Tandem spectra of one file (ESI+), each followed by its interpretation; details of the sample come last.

{"spectrum": "S1", "precursor_mz": 215.1387, "precursor_charge": "1+", "mz": [56.050, 69.071, 84.045, 86.097, 96.044, 114.055, 132.102, 152.107, 170.117, 198.112], "intensity": [21, 9, 87, 100, 6, 15, 23, 26, 93, 48], "ion": ["C3H6N+", "C5H9+", "C4H6NO+", "C5H12N+", "C5H6NO+", "C5H8NO2+", "C6H14NO2+ (C4H5NO lost)", "C9H14NO+ (CH5NO2 lost)", "C9H16NO2+ (CH3NO lost)", "C10H16NO3+ (NH3 lost)"]}
-> Likely formula C10H18N2O3 ([M+H]+, ion C10H19N2O3+). RT 125 s.
Candidates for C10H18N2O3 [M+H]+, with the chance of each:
- CCC(C)C(NC(=O)C=CCN)C(=O)O (in silico) (0.11)
- CC(C)CC(NC(=O)C=CCN)C(=O)O (in silico) (0.07)
- not listed (0.82)

{"spectrum": "S2", "precursor_mz": 209.0668, "precursor_charge": "1+", "mz": [123.023, 135.023, 136.050, 138.066, 164.045, 166.060, 173.039, 181.072, 182.056, 209.067], "intensity": [8, 17, 6, 17, 10, 6, 5, 7, 14, 100], "ion": ["", "", "C6H6N3O+ (C2H3NO2 lost)", "C6H8N3O+ (C2HNO2 lost)", "C7H6N3O2+ (CH3NO lost)", "C7H8N3O2+ (HNCO lost)", "", "C7H9N4O2+ (CO lost)", "C7H8N3O3+ (HCN lost)", "precursor"]}
-> Likely formula C8H8N4O3 ([M+H]+, ion C8H9N4O3+). Likely class: Pteridines and derivatives. RT 135 s.
Candidates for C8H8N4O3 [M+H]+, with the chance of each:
- 6,8-dimethyl-1H-pteridine-2,4,7-trione, Cc1nc2c(=O)[nH]c(=O)[nH]c2n(C)c1=O (0.21)
- 6-ethyl-1,8-dihydropteridine-2,4,7-trione, CCc1nc2c(=O)[nH]c(=O)[nH]c2[nH]c1=O (0.18)
- 1,6-dimethyl-8H-pteridine-2,4,7-trione, Cc1nc2c(=O)[nH]c(=O)n(C)c2[nH]c1=O (0.05)
- not listed (0.56)

{"spectrum": "S3", "precursor_mz": 317.1704, "precursor_charge": "1+", "mz": [72.081, 88.076, 118.086, 126.091, 154.086, 156.102, 184.097, 200.091, 230.102, 317.170], "intensity": [20, 6, 9, 23, 100, 5, 52, 22, 28, 7], "ion": ["C4H10N+", "C4H10NO+", "C5H12NO2+", "C7H12NO+", "C8H12NO2+", "C8H14NO2+", "C9H14NO3+", "C9H14NO4+", "C10H16NO5+ (C4H9NO lost)", "precursor"]}
-> Likely formula C14H24N2O6 ([M+H]+, ion C14H25N2O6+). Likely class: Carboxylic acids and derivatives. RT 118 s.

{"spectrum": "S4", "precursor_mz": 206.0671, "precursor_charge": "1+", "mz": [120.056, 138.066, 145.051, 161.046, 163.061, 178.072, 179.056, 188.056, 189.041, 206.067], "intensity": [3, 2, 3, 13, 14, 3, 1, 8, 1, 100], "ion": ["C6H6N3+ (C2H2N2O2 lost)", "C6H8N3O+ (C2N2O lost)", "C7H5N4+ (CH3NO2 lost)", "C7H5N4O+ (CH3NO lost)", "C7H7N4O+ (HNCO lost)", "C7H8N5O+ (CO lost)", "C7H7N4O2+ (HCN lost)", "C8H6N5O+ (H2O lost)", "C8H5N4O2+ (NH3 lost)", "precursor"]}
-> Likely formula C8H7N5O2 ([M+H]+, ion C8H8N5O2+). Likely class: Pteridines and derivatives. RT 122 s.
Candidates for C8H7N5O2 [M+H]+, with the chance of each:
- 6-acetyl-2-amino-3H-pteridin-4-one, CC(=O)c1cnc2nc(N)[nH]c(=O)c2n1 (0.28)
- 7-acetyl-2-amino-3H-pteridin-4-one, CC(=O)c1cnc2c(=O)[nH]c(N)nc2n1 (0.11)
- fpreQ1, NC1=NC(=O)C2=C(CNC=O)C=NC2=N1 (0.11)
- not listed (0.50)

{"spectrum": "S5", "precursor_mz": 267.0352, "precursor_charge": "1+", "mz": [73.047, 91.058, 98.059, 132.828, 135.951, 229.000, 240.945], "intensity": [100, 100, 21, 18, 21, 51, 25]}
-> Not annotated. RT 118 s.

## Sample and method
Sample origin: Synechococcus elongatus
Acquired on: Q Exactive HF
Preparation in this study: Cells extracted with 20% or 80% methanol; analysed by LC-MS/MS on a Q Exactive HF.
Sample: extract: 20% methanol; genotype: cutA knockout; strain: PCC 7942
Study: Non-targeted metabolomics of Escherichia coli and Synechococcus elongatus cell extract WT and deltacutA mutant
Keywords: CutA, PII-like
